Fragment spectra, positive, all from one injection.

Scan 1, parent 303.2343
- Intense [50-100%]: 257.226 [C19H29+ (loss of CH2O2)] / 303.230 [C20H31O2+ (precursor)]
- Moderate [10-50%]: 193.120 [C12H17O2+] / 201.161 / 258.230
- Faint [0-10%]: 109.102 [C8H13+] / 123.116 [C9H15+] / 133.101 [C10H13+] / 149.134 [C11H17+] / 163.149 [C12H19+] / 165.127 [C11H17O+] / 173.128 / 179.105 [C11H15O2+] / 194.124 / 205.121 [C13H17O2+ (loss of C7H14)] / 219.135 [C14H19O2+ (loss of C6H12)] / 247.164 / 285.222 [C20H29O+ (loss of H2O)]
Result: Ion formula C20H31O2+; adduct and structure open. Class: Prenol lipids. RT = 6.4 min

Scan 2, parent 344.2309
- Intense [50-100%]: 327.200 [C14H31O8+ (loss of NH3)]
- Moderate [10-50%]: 133.086 [C6H13O3+ from *CCOCCOCCO] / 328.204 / 344.228 [C14H34NO8+ (precursor)]
- Faint [0-10%]: 89.061 / 134.088 / 177.112 [C8H17O4+ from *CCOCCOCCOCCO] / 195.120 / 221.135 / 239.150 / 283.173 / 284.178 / 309.184 / 329.208
Result: [M+NH4]+ of C14H30O8: heptaethylene glycol, OCCOCCOCCOCCOCCOCCOCCO. Class: Organooxygen compounds. RT = 2.3 min.
Structure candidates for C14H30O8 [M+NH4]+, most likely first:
0.97 heptaethylene glycol, OCCOCCOCCOCCOCCOCCOCCO
0.03 not listed

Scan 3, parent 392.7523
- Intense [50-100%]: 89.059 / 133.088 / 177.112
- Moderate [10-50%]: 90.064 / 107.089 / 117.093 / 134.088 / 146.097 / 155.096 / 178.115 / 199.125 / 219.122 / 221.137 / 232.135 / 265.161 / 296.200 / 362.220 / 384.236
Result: Unknown. RT = 3.2 min

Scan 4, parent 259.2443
- Intense [50-100%]: 259.243 [C19H31+ (precursor)]
- Moderate [10-50%]: 109.102 [C8H13+] / 123.117 [C9H15+] / 135.119 / 149.133 [C11H17+] / 203.179 [C15H23+ (loss of C4H8)]
- Faint [0-10%]: 95.085 [C7H11+] / 97.103 [C7H13+] / 107.088 / 109.144 / 110.106 / 149.171 / 163.148 [C12H19+ (loss of C7H12)] / 164.153 / 175.147 [C13H19+ (loss of C6H12)] / 177.164 [C13H21+ (loss of C6H10)] / 189.162 [C14H21+ (loss of C5H10)] / 201.120
Result: Ion formula C19H31+; adduct and structure open. RT = 7.3 min

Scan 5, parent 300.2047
- Intense [50-100%]: 283.175 [C12H27O7+ (loss of NH3)]
- Moderate [10-50%]: 133.086 [C6H13O3+ from *CCOCCOCCO] / 284.178
- Faint [0-10%]: 89.061 [C4H9O2+ from *CCOCCO] / 177.112 / 178.117 / 195.125 / 196.131 / 221.140 / 239.154 / 300.203 [C12H30NO7+ (precursor)]
Result: [M+NH4]+ of C12H26O7: Hexaethylene glycol, OCCOCCOCCOCCOCCOCCO. Class: Organooxygen compounds. RT = 2.2 min.
Structure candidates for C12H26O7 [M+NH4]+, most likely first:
0.96 Hexaethylene glycol, OCCOCCOCCOCCOCCOCCO
0.04 not listed

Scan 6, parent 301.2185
- Intense [50-100%]: 301.216 [C20H29O2+ (precursor)]
- Moderate [10-50%]: 133.102 [C10H13+] / 159.118 [C12H15+] / 173.132 [C13H17+] / 255.211 [C19H27+ (loss of CH2O2)]
- Faint [0-10%]: 109.101 [C8H13+] / 117.069 [C9H9+] / 131.085 [C10H11+] / 147.117 [C11H15+] / 160.123 / 174.135 / 185.132 [C14H17+] / 187.149 [C14H19+] / 211.206 / 213.164 [C16H21+ (loss of C4H8O2)] / 256.215 / 283.207 [C20H27O+ (loss of H2O)] / 285.242
Result: Ion formula C20H29O2+; adduct and structure open. Class: Prenol lipids. RT = 6.5 min

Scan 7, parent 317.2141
- Intense [50-100%]: 317.212 [C20H29O3+ (precursor)]
- Moderate [10-50%]: 253.195 [C19H25+ (loss of CH2O2 + H2O)] / 271.207 [C19H27O+ (loss of CH2O2)] / 273.221 [C19H29O+ (loss of CO2)] / 299.203 [C20H27O2+ (loss of H2O)] / 300.203
- Faint [0-10%]: 95.084 [C7H11+] / 105.073 / 145.101 [C11H13+] / 147.117 [C11H15+] / 175.149 [C13H19+] / 217.190 / 231.211 [C17H27+ (loss of C3H2O3)] / 243.212 [C18H27+ (loss of C2H2O3)] / 254.193 / 255.212 [C19H27+ (loss of CH2O3)] / 272.214 / 301.220
Result: Ion formula C20H29O3+; adduct and structure open. RT = 5.8 min

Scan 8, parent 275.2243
- Intense [50-100%]: 183.174 [C12H23O+ (loss of C3H8O3)] / 257.210 [C15H29O3+ (loss of H2O)]
- Moderate [10-50%]: 184.177 / 258.213
- Faint [0-10%]: 75.045 / 83.085 / 85.102 / 95.086 [C7H11+] / 97.101 / 99.115 / 109.102 [C8H13+] / 123.115 / 165.162 / 201.185 [C12H25O2+ (loss of C3H6O2)] / 202.189 / 242.210
Result: Lipid MG 12:0 (C15H30O4, [M+H]+); chains and positions are not fixed. RT = 5.8 min

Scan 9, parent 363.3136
- Intense [50-100%]: 133.087 / 195.122 [C8H19O5+]
- Moderate [10-50%]: 85.104 / 89.060 / 177.111 / 257.245 [C16H33O2+]
- Faint [0-10%]: 85.118 / 91.074 / 99.119 / 111.115 / 113.133 / 149.023 / 151.095 [C6H15O4+] / 169.195 [C12H25+] / 172.993 / 196.123 / 213.216 / 301.220
Result: C20H42O5, [M+H]+: 3,6,9,12-Tetraoxatetracosan-1-ol or an isomer (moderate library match). CCCCCCCCCCCCOCCOCCOCCOCCO Chain isomers are possible. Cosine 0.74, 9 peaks. RT = 6.7 min

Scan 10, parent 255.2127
- Intense [50-100%]: 173.131 [C13H17+ (loss of C6H10)]
- Moderate [10-50%]: 174.134 / 185.133 [C14H17+ (loss of C5H10)]
- Faint [0-10%]: 131.086 / 132.090 / 159.115 / 186.134
Result: Ion formula C19H27+; adduct and structure open. Possibly formed in the source. RT = 6.5 min

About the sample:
Species: Homo sapiens
Mass spectrometer: maXis
Preparation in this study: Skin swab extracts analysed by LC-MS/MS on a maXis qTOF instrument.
Material: skin swab extract
Dataset: skin swabs
Repository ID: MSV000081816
